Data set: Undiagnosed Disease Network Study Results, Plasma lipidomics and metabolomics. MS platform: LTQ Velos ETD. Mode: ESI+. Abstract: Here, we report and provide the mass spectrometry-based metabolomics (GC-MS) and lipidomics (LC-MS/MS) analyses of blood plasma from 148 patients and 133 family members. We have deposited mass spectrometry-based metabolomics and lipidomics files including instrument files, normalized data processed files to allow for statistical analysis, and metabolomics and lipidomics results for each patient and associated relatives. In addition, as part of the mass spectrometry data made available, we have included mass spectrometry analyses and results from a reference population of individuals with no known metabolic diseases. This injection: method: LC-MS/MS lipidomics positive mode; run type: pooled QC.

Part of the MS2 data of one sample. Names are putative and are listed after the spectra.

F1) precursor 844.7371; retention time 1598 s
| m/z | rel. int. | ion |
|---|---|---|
| 93.0698 | 4 | C7H9+ |
| 95.0854 | 14 | C7H11+ |
| 97.1011 | 6 | C7H13+ |
| 107.0855 | 4 | C8H11+ |
| 109.1013 | 11 | C8H13+ |
| 111.1169 | 4 | C8H15+ |
| 121.1013 | 13 | C9H13+ |
| 123.1170 | 7 | C9H15+ |
| 133.1015 | 2 |  |
| 135.1171 | 12 | C10H15+ |
| 137.1326 | 5 | C10H17+ |
| 149.1327 | 6 | C11H17+ |
| 151.1483 | 2 |  |
| 153.1277 | 2 |  |
| 161.1328 | 2 |  |
| 163.1483 | 3 |  |
| 175.1483 | 2 |  |
| 219.2113 | 7 | C16H27+ |
| 237.2218 | 17 | C16H29O+ |
| 245.2270 | 3 |  |
| 263.2374 | 10 | C18H31O+ |
| 311.2587 | 5 | C19H35O3+ |
| 337.2744 | 3 |  |
| 545.4573 | 13 | C35H61O4+ |
| 547.4727 | 71 | C35H63O4+ |
| 573.4882 | 100 | C37H65O4+ |
| 599.5039 | 2 |  |
| 601.5201 | 11 | C39H69O4+ |
F2) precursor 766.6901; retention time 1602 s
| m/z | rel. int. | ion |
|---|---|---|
| 465.4005 | 10 |  |
| 467.4079 | 71 | C29H55O4+ |
| 493.4276 | 100 | C31H57O4+ |
| 495.4365 | 37 |  |
| 521.4593 | 35 | C33H61O4+ |
| 523.4555 | 20 |  |
| 549.4833 | 32 |  |
| 551.4933 | 29 |  |
| 577.5192 | 42 | C37H69O4+ |
| 579.5521 | 3 |  |
| 605.6452 | 4 |  |
| 749.6117 | 14 |  |
F3) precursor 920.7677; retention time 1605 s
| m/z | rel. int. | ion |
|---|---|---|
| 91.0539 | 41 | C7H7+ |
| 93.0696 | 37 | C7H9+ |
| 95.0853 | 62 | C7H11+ |
| 105.0698 | 33 | C8H9+ |
| 107.0854 | 32 | C8H11+ |
| 109.1010 | 42 | C8H13+ |
| 117.0698 | 26 | C9H9+ |
| 119.0856 | 42 | C9H11+ |
| 121.1012 | 53 | C9H13+ |
| 123.1168 | 25 | C9H15+ |
| 131.0856 | 34 | C10H11+ |
| 133.1013 | 40 | C10H13+ |
| 135.1169 | 40 | C10H15+ |
| 145.1012 | 28 | C11H13+ |
| 147.1169 | 26 | C11H15+ |
| 149.1326 | 21 | C11H17+ |
| 157.1012 | 15 | C12H13+ |
| 159.1170 | 20 | C12H15+ |
| 161.1325 | 26 | C12H17+ |
| 163.1481 | 19 | C12H19+ |
| 171.1167 | 15 | C13H15+ |
| 173.1326 | 17 | C13H17+ |
| 175.1480 | 19 | C13H19+ |
| 201.1639 | 25 | C15H21+ |
| 203.1797 | 37 | C15H23+ |
| 263.2373 | 24 | C18H31O+ |
| 265.2531 | 16 | C18H33O+ |
| 269.2266 | 18 | C20H29+ |
| 337.2740 | 57 | C21H37O3+ |
| 339.2894 | 39 | C21H39O3+ |
| 573.4869 | 25 | C37H65O4+ |
| 599.5035 | 100 | C39H67O4+ |
| 601.5192 | 69 | C39H69O4+ |
| 621.4889 | 21 | C41H65O4+ |
| 623.5040 | 47 | C41H67O4+ |
| 625.5192 | 28 | C41H69O4+ |
F4) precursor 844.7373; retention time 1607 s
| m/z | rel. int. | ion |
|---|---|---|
| 93.0697 | 7 | C7H9+ |
| 95.0853 | 23 | C7H11+ |
| 97.1009 | 7 | C7H13+ |
| 107.0855 | 6 | C8H11+ |
| 109.1011 | 16 | C8H13+ |
| 111.1169 | 3 |  |
| 119.0855 | 3 |  |
| 121.1012 | 14 | C9H13+ |
| 123.1169 | 12 | C9H15+ |
| 133.1012 | 5 | C10H13+ |
| 135.1170 | 13 | C10H15+ |
| 137.1325 | 7 | C10H17+ |
| 147.1171 | 4 | C11H15+ |
| 149.1325 | 8 | C11H17+ |
| 151.1481 | 3 |  |
| 161.1324 | 5 | C12H17+ |
| 163.1482 | 4 | C12H19+ |
| 175.1479 | 5 | C13H19+ |
| 211.2057 | 6 | C14H27O+ |
| 219.2112 | 3 |  |
| 237.2214 | 7 | C16H29O+ |
| 245.2265 | 5 | C18H29+ |
| 261.2213 | 8 | C18H29O+ |
| 263.2370 | 15 | C18H31O+ |
| 265.2526 | 4 |  |
| 285.2429 | 3 |  |
| 311.2582 | 3 |  |
| 337.2740 | 4 | C21H37O3+ |
| 545.4569 | 17 | C35H61O4+ |
| 547.4720 | 100 | C35H63O4+ |
| 549.4875 | 34 | C35H65O4+ |
| 571.4721 | 21 | C37H63O4+ |
| 573.4879 | 42 | C37H65O4+ |
| 575.5045 | 8 | C37H67O4+ |
| 599.5035 | 50 | C39H67O4+ |
| 601.5192 | 7 | C39H69O4+ |
F5) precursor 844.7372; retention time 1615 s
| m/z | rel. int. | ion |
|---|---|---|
| 91.0541 | 6 | C7H7+ |
| 93.0697 | 14 | C7H9+ |
| 95.0854 | 32 | C7H11+ |
| 97.1010 | 9 | C7H13+ |
| 107.0855 | 13 | C8H11+ |
| 109.1012 | 22 | C8H13+ |
| 121.1013 | 24 | C9H13+ |
| 123.1170 | 15 | C9H15+ |
| 133.1013 | 6 | C10H13+ |
| 135.1171 | 20 | C10H15+ |
| 137.1326 | 9 | C10H17+ |
| 147.1169 | 6 | C11H15+ |
| 149.1327 | 12 | C11H17+ |
| 161.1328 | 7 | C12H17+ |
| 163.1484 | 14 | C12H19+ |
| 177.1642 | 5 | C13H21+ |
| 219.2112 | 7 | C16H27+ |
| 237.2217 | 13 | C16H29O+ |
| 239.2372 | 9 | C16H31O+ |
| 243.2108 | 14 | C18H27+ |
| 261.2220 | 15 | C18H29O+ |
| 263.2375 | 6 | C18H31O+ |
| 265.2525 | 6 | C18H33O+ |
| 285.2425 | 6 | C17H33O3+ |
| 311.2584 | 16 | C19H35O3+ |
| 313.2741 | 17 | C19H37O3+ |
| 337.2733 | 6 | C21H37O3+ |
| 339.2896 | 7 | C21H39O3+ |
| 545.4578 | 23 | C35H61O4+ |
| 547.4726 | 45 | C35H63O4+ |
| 549.4882 | 100 | C35H65O4+ |
| 571.4730 | 53 | C37H63O4+ |
| 573.4882 | 49 | C37H65O4+ |
| 575.5044 | 20 | C37H67O4+ |
| 599.5034 | 25 | C39H67O4+ |
| 601.5208 | 9 | C39H69O4+ |
F6) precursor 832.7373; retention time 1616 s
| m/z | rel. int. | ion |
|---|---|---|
| 93.0697 | 5 | C7H9+ |
| 95.0854 | 24 | C7H11+ |
| 97.1011 | 8 | C7H13+ |
| 107.0855 | 6 | C8H11+ |
| 109.1012 | 20 | C8H13+ |
| 111.1169 | 6 | C8H15+ |
| 121.1013 | 14 | C9H13+ |
| 123.1170 | 15 | C9H15+ |
| 133.1015 | 3 |  |
| 135.1171 | 13 | C10H15+ |
| 137.1327 | 8 | C10H17+ |
| 149.1326 | 7 | C11H17+ |
| 151.1485 | 4 |  |
| 163.1485 | 5 | C12H19+ |
| 175.1488 | 3 |  |
| 211.2057 | 3 |  |
| 219.2113 | 5 | C16H27+ |
| 225.2214 | 6 | C15H29O+ |
| 237.2218 | 9 | C16H29O+ |
| 245.2269 | 5 | C18H29+ |
| 251.2379 | 5 | C17H31O+ |
| 263.2373 | 12 | C18H31O+ |
| 299.2582 | 3 |  |
| 533.4573 | 20 | C34H61O4+ |
| 535.4725 | 100 | C34H63O4+ |
| 537.4877 | 7 | C34H65O4+ |
| 545.4564 | 4 |  |
| 547.4728 | 31 | C35H63O4+ |
| 549.4881 | 5 | C35H65O4+ |
| 559.4722 | 19 | C36H63O4+ |
| 561.4887 | 59 | C36H65O4+ |
| 573.4884 | 50 | C37H65O4+ |
| 575.5042 | 13 | C37H67O4+ |
| 587.5039 | 28 | C38H67O4+ |
| 589.5192 | 5 | C38H69O4+ |
| 601.5198 | 10 | C39H69O4+ |
F7) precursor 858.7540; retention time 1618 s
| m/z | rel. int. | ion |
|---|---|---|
| 93.0697 | 4 | C7H9+ |
| 95.0854 | 18 | C7H11+ |
| 97.1010 | 4 | C7H13+ |
| 107.0856 | 4 | C8H11+ |
| 109.1011 | 12 | C8H13+ |
| 111.1169 | 3 |  |
| 119.0855 | 2 |  |
| 121.1012 | 8 | C9H13+ |
| 123.1169 | 10 | C9H15+ |
| 133.1014 | 4 |  |
| 135.1171 | 8 | C10H15+ |
| 137.1327 | 6 | C10H17+ |
| 147.1169 | 4 |  |
| 149.1327 | 5 | C11H17+ |
| 151.1484 | 3 |  |
| 161.1326 | 4 |  |
| 163.1484 | 4 | C12H19+ |
| 175.1483 | 4 |  |
| 225.2215 | 4 | C15H29O+ |
| 237.2218 | 3 |  |
| 245.2268 | 5 | C18H29+ |
| 251.2376 | 3 |  |
| 263.2372 | 15 | C18H31O+ |
| 299.2584 | 3 |  |
| 319.2636 | 2 |  |
| 337.2734 | 4 |  |
| 559.4729 | 8 | C36H63O4+ |
| 561.4886 | 100 | C36H65O4+ |
| 562.4919 | 3 |  |
| 563.5034 | 4 |  |
| 573.4881 | 18 | C37H65O4+ |
| 575.5034 | 3 |  |
| 587.5034 | 19 | C38H67O4+ |
| 599.5037 | 41 | C39H67O4+ |
| 601.5190 | 4 | C39H69O4+ |
F8) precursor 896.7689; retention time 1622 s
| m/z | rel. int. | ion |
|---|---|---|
| 287.2502 | 2 |  |
| 339.3299 | 3 |  |
| 549.4990 | 8 |  |
| 573.5502 | 5 |  |
| 575.5226 | 48 | C34H71O6+ |
| 597.5046 | 26 |  |
| 599.5084 | 26 |  |
| 601.5407 | 26 | C36H73O6+ |
| 603.5453 | 6 |  |
| 623.5129 | 9 |  |
| 625.5433 | 10 |  |
| 651.5858 | 2 |  |
| 861.7514 | 8 |  |
| 879.7411 | 100 | C57H99O6+ loss of NH3 |
F9) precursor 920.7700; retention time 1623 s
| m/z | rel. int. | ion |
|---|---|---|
| 269.2189 | 3 |  |
| 287.2017 | 3 |  |
| 293.1830 | 4 |  |
| 311.1908 | 5 |  |
| 313.2575 | 11 |  |
| 573.4625 | 10 |  |
| 575.4998 | 100 |  |
| 577.5511 | 9 |  |
| 597.4863 | 3 |  |
| 599.5056 | 61 | C39H67O4+ |
| 601.4974 | 7 | C42H65O2+ |
| 621.5757 | 4 |  |
| 623.4660 | 16 | C40H63O5+ |
| 625.4919 | 3 |  |
| 647.5023 | 23 | C43H67O4+ |
| 649.5338 | 5 |  |
| 885.7267 | 4 |  |
| 903.6987 | 60 |  |
F10) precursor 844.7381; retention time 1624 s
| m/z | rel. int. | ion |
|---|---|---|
| 91.0541 | 15 | C7H7+ |
| 93.0697 | 13 | C7H9+ |
| 95.0854 | 36 | C7H11+ |
| 97.1011 | 10 | C7H13+ |
| 105.0697 | 10 | C8H9+ |
| 107.0856 | 9 | C8H11+ |
| 109.1012 | 29 | C8H13+ |
| 117.0698 | 8 | C9H9+ |
| 119.0857 | 17 | C9H11+ |
| 121.1013 | 19 | C9H13+ |
| 123.1170 | 19 | C9H15+ |
| 131.0858 | 9 | C10H11+ |
| 133.1015 | 17 | C10H13+ |
| 135.1172 | 13 | C10H15+ |
| 137.1328 | 9 | C10H17+ |
| 145.1015 | 8 | C11H13+ |
| 147.1170 | 10 | C11H15+ |
| 149.1326 | 9 | C11H17+ |
| 161.1328 | 10 | C12H17+ |
| 203.1797 | 22 | C15H23+ |
| 211.2065 | 10 | C14H27O+ |
| 239.2373 | 16 | C16H31O+ |
| 269.2266 | 13 | C20H29+ |
| 285.2427 | 24 | C17H33O3+ |
| 287.2379 | 10 | C20H31O+ |
| 313.2740 | 37 | C19H37O3+ |
| 523.4727 | 100 | C33H63O4+ |
| 545.4570 | 21 | C35H61O4+ |
| 547.4725 | 23 | C35H63O4+ |
| 549.4880 | 19 | C35H65O4+ |
| 551.5038 | 19 | C35H67O4+ |
| 571.4729 | 54 | C37H63O4+ |
| 573.4891 | 16 | C37H65O4+ |
| 575.5046 | 17 | C37H67O4+ |
| 577.5195 | 45 | C37H69O4+ |
| 599.5034 | 25 | C39H67O4+ |
F11) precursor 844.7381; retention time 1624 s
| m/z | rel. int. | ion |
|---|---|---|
| 269.2852 | 3 |  |
| 285.2120 | 2 |  |
| 287.3312 | 5 |  |
| 313.2709 | 3 |  |
| 521.4911 | 2 |  |
| 523.4709 | 100 | C33H63O4+ |
| 545.4528 | 8 |  |
| 547.4758 | 11 |  |
| 549.4963 | 15 |  |
| 551.5072 | 13 | C38H65NO+• |
| 571.4749 | 31 | C37H63O4+ |
| 573.5066 | 10 | C34H69O6+ |
| 575.5136 | 11 |  |
| 577.5209 | 42 | C37H69O4+ |
| 599.5011 | 17 | C39H67O4+ |
| 601.5319 | 3 |  |
| 603.6139 | 3 |  |
| 809.7103 | 8 |  |
| 827.7098 | 71 | C53H95O6+ loss of NH3 |
F12) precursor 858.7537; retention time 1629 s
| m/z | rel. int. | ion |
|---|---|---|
| 91.0540 | 8 | C7H7+ |
| 93.0696 | 18 | C7H9+ |
| 95.0853 | 47 | C7H11+ |
| 97.1010 | 15 | C7H13+ |
| 107.0856 | 16 | C8H11+ |
| 109.1011 | 33 | C8H13+ |
| 111.1169 | 9 | C8H15+ |
| 121.1012 | 35 | C9H13+ |
| 123.1170 | 22 | C9H15+ |
| 133.1013 | 9 | C10H13+ |
| 135.1170 | 29 | C10H15+ |
| 137.1325 | 12 | C10H17+ |
| 149.1326 | 16 | C11H17+ |
| 161.1327 | 10 | C12H17+ |
| 163.1482 | 15 | C12H19+ |
| 175.1483 | 8 | C13H19+ |
| 205.1954 | 10 | C15H25+ |
| 225.2213 | 9 | C15H29O+ |
| 243.2107 | 10 | C18H27+ |
| 261.2218 | 14 | C18H29O+ |
| 263.2374 | 22 | C18H31O+ |
| 265.2526 | 15 | C18H33O+ |
| 299.2582 | 13 | C18H35O3+ |
| 313.2750 | 11 | C19H37O3+ |
| 337.2740 | 23 | C21H37O3+ |
| 339.2895 | 27 | C21H39O3+ |
| 559.4727 | 47 | C36H63O4+ |
| 561.4885 | 100 | C36H65O4+ |
| 563.5040 | 81 | C36H67O4+ |
| 573.4883 | 30 | C37H65O4+ |
| 575.5040 | 15 | C37H67O4+ |
| 577.5196 | 10 | C37H69O4+ |
| 585.4884 | 37 | C38H65O4+ |
| 587.5048 | 15 | C38H67O4+ |
| 599.5036 | 56 | C39H67O4+ |
| 601.5195 | 51 | C39H69O4+ |
F13) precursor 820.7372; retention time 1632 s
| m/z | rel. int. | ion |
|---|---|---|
| 93.0697 | 3 |  |
| 95.0854 | 24 | C7H11+ |
| 97.1010 | 8 | C7H13+ |
| 109.1012 | 20 | C8H13+ |
| 111.1171 | 5 | C8H15+ |
| 121.1013 | 8 | C9H13+ |
| 123.1170 | 14 | C9H15+ |
| 135.1170 | 10 | C10H15+ |
| 137.1326 | 7 | C10H17+ |
| 149.1324 | 5 | C11H17+ |
| 151.1484 | 3 |  |
| 161.1327 | 3 |  |
| 163.1485 | 3 |  |
| 175.1489 | 3 |  |
| 211.2060 | 12 | C14H27O+ |
| 219.2111 | 3 |  |
| 237.2218 | 6 | C16H29O+ |
| 239.2374 | 10 | C16H31O+ |
| 245.2265 | 4 |  |
| 263.2374 | 11 | C18H31O+ |
| 265.2527 | 7 | C18H33O+ |
| 285.2437 | 4 |  |
| 313.2747 | 3 |  |
| 319.2623 | 2 |  |
| 521.4573 | 43 | C33H61O4+ |
| 523.4725 | 84 | C33H63O4+ |
| 547.4724 | 100 | C35H63O4+ |
| 549.4882 | 46 | C35H65O4+ |
| 575.5042 | 83 | C37H67O4+ |
| 577.5190 | 12 | C37H69O4+ |
| 603.5371 | 7 | C39H71O4+ |
F14) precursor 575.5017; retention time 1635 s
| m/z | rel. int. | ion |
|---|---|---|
| 91.0540 | 5 | C7H7+ |
| 93.0697 | 12 | C7H9+ |
| 95.0854 | 76 | C7H11+ |
| 97.0647 | 3 |  |
| 97.1010 | 21 | C7H13+ |
| 99.0802 | 3 |  |
| 105.0698 | 5 | C8H9+ |
| 107.0855 | 13 | C8H11+ |
| 109.1011 | 51 | C8H13+ |
| 111.0805 | 3 |  |
| 111.1168 | 7 | C8H15+ |
| 119.0856 | 6 | C9H11+ |
| 121.1013 | 21 | C9H13+ |
| 123.1169 | 32 | C9H15+ |
| 133.1013 | 11 | C10H13+ |
| 135.1170 | 20 | C10H15+ |
| 137.1326 | 17 | C10H17+ |
| 139.1117 | 3 |  |
| 147.1170 | 8 | C11H15+ |
| 149.1326 | 12 | C11H17+ |
| 151.1483 | 8 | C11H19+ |
| 153.1275 | 3 | C10H17O+ |
| 161.1326 | 9 | C12H17+ |
| 163.1483 | 8 | C12H19+ |
| 165.1640 | 4 | C12H21+ |
| 175.1482 | 8 | C13H19+ |
| 177.1640 | 3 |  |
| 189.1642 | 3 | C14H21+ |
| 219.2110 | 3 | C16H27+ |
| 237.2217 | 4 | C16H29O+ |
| 239.2371 | 13 | C16H31O+ |
| 245.2267 | 8 | C18H29+ |
| 263.2372 | 25 | C18H31O+ |
| 265.2530 | 3 | C18H33O+ |
| 313.2741 | 3 | C19H37O3+ |
| 575.5037 | 100 | C37H67O4+ (precursor) |
F15) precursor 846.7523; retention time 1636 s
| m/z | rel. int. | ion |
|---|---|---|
| 93.0696 | 5 | C7H9+ |
| 95.0854 | 24 | C7H11+ |
| 97.1010 | 8 | C7H13+ |
| 107.0855 | 5 | C8H11+ |
| 109.1012 | 17 | C8H13+ |
| 111.1169 | 3 |  |
| 121.1012 | 12 | C9H13+ |
| 123.1170 | 12 | C9H15+ |
| 133.1015 | 3 |  |
| 135.1170 | 12 | C10H15+ |
| 137.1325 | 7 | C10H17+ |
| 149.1325 | 7 | C11H17+ |
| 151.1484 | 3 |  |
| 161.1326 | 3 |  |
| 163.1485 | 4 |  |
| 175.1483 | 2 |  |
| 211.2061 | 3 |  |
| 219.2109 | 4 | C16H27+ |
| 237.2215 | 11 | C16H29O+ |
| 239.2372 | 8 | C16H31O+ |
| 245.2267 | 5 | C18H29+ |
| 263.2371 | 12 | C18H31O+ |
| 265.2529 | 6 | C18H33O+ |
| 311.2584 | 4 | C19H35O3+ |
| 313.2734 | 5 | C19H37O3+ |
| 319.2640 | 2 |  |
| 337.2749 | 3 |  |
| 339.2896 | 2 |  |
| 547.4725 | 38 | C35H63O4+ |
| 549.4878 | 100 | C35H65O4+ |
| 551.5005 | 5 |  |
| 573.4879 | 72 | C37H65O4+ |
| 575.5040 | 66 | C37H67O4+ |
| 577.5161 | 4 |  |
| 601.5197 | 30 | C39H69O4+ |
| 603.5338 | 2 |  |
F16) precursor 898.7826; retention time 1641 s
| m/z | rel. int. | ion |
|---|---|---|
| 91.0538 | 2 |  |
| 93.0697 | 7 | C7H9+ |
| 95.0853 | 22 | C7H11+ |
| 97.1009 | 6 | C7H13+ |
| 105.0698 | 2 |  |
| 107.0855 | 6 | C8H11+ |
| 109.1011 | 14 | C8H13+ |
| 111.1168 | 3 |  |
| 119.0854 | 3 |  |
| 121.1012 | 13 | C9H13+ |
| 123.1168 | 10 | C9H15+ |
| 133.1013 | 5 | C10H13+ |
| 135.1170 | 11 | C10H15+ |
| 137.1325 | 5 | C10H17+ |
| 147.1169 | 4 | C11H15+ |
| 149.1325 | 8 | C11H17+ |
| 151.1481 | 4 |  |
| 161.1326 | 5 | C12H17+ |
| 163.1483 | 6 | C12H19+ |
| 175.1482 | 4 | C13H19+ |
| 245.2262 | 5 | C18H29+ |
| 247.2424 | 5 | C18H31+ |
| 261.2212 | 4 | C18H29O+ |
| 263.2371 | 15 | C18H31O+ |
| 265.2525 | 12 | C18H33O+ |
| 319.2632 | 2 |  |
| 337.2738 | 5 | C21H37O3+ |
| 339.2888 | 7 | C21H39O3+ |
| 575.5035 | 7 | C37H67O4+ |
| 599.5037 | 67 | C39H67O4+ |
| 601.5193 | 100 | C39H69O4+ |
| 603.5346 | 16 | C39H71O4+ |
| 625.5186 | 6 | C41H69O4+ |
F17) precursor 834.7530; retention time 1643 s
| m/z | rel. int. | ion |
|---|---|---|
| 93.0697 | 6 | C7H9+ |
| 95.0855 | 37 | C7H11+ |
| 97.1011 | 15 | C7H13+ |
| 107.0857 | 5 | C8H11+ |
| 109.1012 | 28 | C8H13+ |
| 111.1169 | 11 | C8H15+ |
| 121.1014 | 18 | C9H13+ |
| 123.1170 | 18 | C9H15+ |
| 125.1326 | 4 | C9H17+ |
| 135.1172 | 19 | C10H15+ |
| 137.1329 | 11 | C10H17+ |
| 149.1328 | 9 | C11H17+ |
| 151.1484 | 6 | C11H19+ |
| 163.1478 | 5 | C12H19+ |
| 211.2068 | 4 |  |
| 219.2117 | 5 | C16H27+ |
| 225.2216 | 7 | C15H29O+ |
| 233.2263 | 4 |  |
| 237.2218 | 15 | C16H29O+ |
| 239.2376 | 10 | C16H31O+ |
| 247.2427 | 5 | C18H31+ |
| 251.2374 | 11 | C17H31O+ |
| 263.2378 | 7 | C18H31O+ |
| 265.2527 | 14 | C18H33O+ |
| 339.2894 | 4 |  |
| 535.4728 | 100 | C34H63O4+ |
| 537.4890 | 48 | C34H65O4+ |
| 547.4727 | 11 | C35H63O4+ |
| 549.4886 | 66 | C35H65O4+ |
| 561.4891 | 89 | C36H65O4+ |
| 563.5048 | 85 | C36H67O4+ |
| 575.5045 | 78 | C37H67O4+ |
| 577.5195 | 12 | C37H69O4+ |
| 589.5203 | 29 | C38H69O4+ |
| 591.5386 | 3 |  |
| 603.5371 | 4 | C39H71O4+ |
F18) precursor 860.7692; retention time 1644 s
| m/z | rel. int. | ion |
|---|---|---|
| 93.0696 | 4 | C7H9+ |
| 95.0854 | 26 | C7H11+ |
| 97.1010 | 9 | C7H13+ |
| 107.0856 | 5 | C8H11+ |
| 109.1012 | 17 | C8H13+ |
| 111.1169 | 6 | C8H15+ |
| 121.1013 | 13 | C9H13+ |
| 123.1170 | 12 | C9H15+ |
| 133.1014 | 3 |  |
| 135.1171 | 12 | C10H15+ |
| 137.1326 | 6 | C10H17+ |
| 149.1326 | 8 | C11H17+ |
| 151.1484 | 4 | C11H19+ |
| 153.1274 | 3 |  |
| 163.1481 | 5 | C12H19+ |
| 165.1638 | 3 |  |
| 225.2217 | 5 | C15H29O+ |
| 233.2267 | 3 |  |
| 237.2219 | 3 |  |
| 239.2369 | 3 |  |
| 245.2274 | 5 | C18H29+ |
| 247.2425 | 4 | C18H31+ |
| 251.2372 | 8 | C17H31O+ |
| 263.2374 | 12 | C18H31O+ |
| 265.2529 | 12 | C18H33O+ |
| 299.2590 | 3 |  |
| 337.2745 | 3 |  |
| 339.2902 | 3 |  |
| 561.4888 | 72 | C36H65O4+ |
| 563.5042 | 100 | C36H67O4+ |
| 564.5049 | 3 |  |
| 573.4860 | 8 | C37H65O4+ |
| 575.5042 | 52 | C37H67O4+ |
| 587.5037 | 40 | C38H67O4+ |
| 589.5199 | 25 | C38H69O4+ |
| 601.5197 | 49 | C39H69O4+ |

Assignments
F1 (844.7371): [M+NH4]+ of TG 50:4, C53H94O6 (rule-based lipid annotation).
F2 (766.6901): The ion is C47H92NO6+.
F3 (920.7677): Level 3: TG 56:8 | C59H98O6 | [M+NH4]+.
F4 (844.7373): triacylglycerol; TG 50:4; C53H94O6; [M+NH4]+.
F5 (844.7372): [M+NH4]+ of TG 50:4, C53H94O6 (rule-based lipid annotation).
F6 (832.7373): triacylglycerol; TG 49:3; C52H94O6; [M+NH4]+.
F7 (858.7540): triacylglycerol; TG 51:4; C54H96O6; [M+NH4]+.
F8 (896.7689): triacylglycerol; TG 54:6; C57H98O6; [M+NH4]+.
F9 (920.7700): triacylglycerol; TG 56:8; C59H98O6; [M+NH4]+.
F10 (844.7381): [M+NH4]+ of TG 50:4, C53H94O6 (rule-based lipid annotation).
F11 (844.7381): triacylglycerol; TG 50:4; C53H94O6; [M+NH4]+.
F12 (858.7537): Level 3: TG 51:4 | C54H96O6 | [M+NH4]+. Only the total of carbons and double bonds is known.
F13 (820.7372): triacylglycerol; TG 48:2; C51H94O6; [M+NH4]+.
F14 (575.5017): C37H67O4+; most likely C37H68O5 as [M+H-H2O]+. No structure assigned.
F15 (846.7523): triacylglycerol; TG 50:3; C53H96O6; [M+NH4]+.
F16 (898.7826): Level 3: TG 54:5 | C57H100O6 | [M+NH4]+.
F17 (834.7530): Level 3: TG 49:2 | C52H96O6 | [M+NH4]+.
F18 (860.7692): Level 3: TG 51:3 | C54H98O6 | [M+NH4]+.
